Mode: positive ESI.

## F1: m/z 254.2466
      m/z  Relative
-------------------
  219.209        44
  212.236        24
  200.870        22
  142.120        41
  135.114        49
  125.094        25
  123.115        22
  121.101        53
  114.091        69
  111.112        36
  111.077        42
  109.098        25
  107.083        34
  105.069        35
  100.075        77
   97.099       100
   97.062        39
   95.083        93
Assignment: The ion is C16H32NO+. Eluted at 11.2 min.
Peak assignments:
95.083 C7H11+
97.099 C7H13+
100.075 C5H10NO+
105.069 C8H9+
107.083 C8H11+
109.098 C8H13+
114.091 C6H12NO+
121.101 C9H13+
123.115 C9H15+
125.094 C8H13O+
135.114 C10H15+
142.120 C8H16NO+
212.236 C14H30N+ loss of C2H2O
219.209 C16H27+ loss of H2O + NH3

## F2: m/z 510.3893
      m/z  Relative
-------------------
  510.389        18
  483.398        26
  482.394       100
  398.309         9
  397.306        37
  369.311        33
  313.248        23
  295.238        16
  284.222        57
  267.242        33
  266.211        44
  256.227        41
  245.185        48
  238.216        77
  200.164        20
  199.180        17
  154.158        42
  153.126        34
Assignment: C28H52N3O5+; most likely C28H51N3O5 as [M+H]+. No structure assigned. Likely class: Peptidomimetics. Eluted at 11.4 min.
Peak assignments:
153.126 C10H17O+
154.158 C10H20N+
199.180 C11H23N2O+
200.164 C11H22NO2+
238.216 C15H28NO+
256.227 C15H30NO2+
266.211 C16H28NO2+
267.242 C16H31N2O+
284.222 C16H30NO3+
295.238 C17H31N2O2+
313.248 C17H33N2O3+
482.394 C27H52N3O4+ loss of CO
510.389 precursor

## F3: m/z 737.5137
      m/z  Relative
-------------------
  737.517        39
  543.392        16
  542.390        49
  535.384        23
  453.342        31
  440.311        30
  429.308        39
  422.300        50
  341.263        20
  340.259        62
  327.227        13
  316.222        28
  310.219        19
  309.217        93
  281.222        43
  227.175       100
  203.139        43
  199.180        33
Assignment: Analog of taxlllaid A (CC(C)CCCC(=O)NC1C(=O)NC(C)C(=O)NC(CC(C)C)C(=O)NC(CC(C)C)C(=O)NC(CC(C)C)C(=O)NC(CC(C)C)C(O)=NC(C)C(=O)OC1C); mass difference -71.0371, -C3H5NO. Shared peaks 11, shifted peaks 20. So [M+H]+ of C38H68N6O8. The formula is firmer than the structure. Eluted at 11.8 min.
Peak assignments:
199.180 C11H23N2O+
422.300 C23H40N3O4+
535.384 C29H51N4O5+
737.517 precursor

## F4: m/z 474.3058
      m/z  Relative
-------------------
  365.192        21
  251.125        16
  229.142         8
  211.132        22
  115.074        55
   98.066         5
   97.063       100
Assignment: C24H44NO8+; most likely C24H40O8 as [M+NH4]+. No structure assigned. Eluted at 12.1 min.
Peak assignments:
97.063 C6H9O+
115.074 C6H11O2+
211.132 C12H19O3+
229.142 C12H21O4+
251.125 C14H19O4+

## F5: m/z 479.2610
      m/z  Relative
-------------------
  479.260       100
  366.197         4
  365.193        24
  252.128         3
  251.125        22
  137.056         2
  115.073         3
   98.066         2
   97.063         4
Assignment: The ion is C24H40NaO8+. Another ion of the same compound would help confirm this. Eluted at 12.1 min.
Peak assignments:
115.073 C6H11O2+
137.056 C6H10NaO2+
479.260 precursor

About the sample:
Organism: Xenorhabdus
Instrument: impact
Preparation in this study: Bacterial culture extracts analysed by UPLC-HRMS on a Bruker impact QTOF instrument.
Dataset: Xenorhabdus Photorhabdus GoetheUni
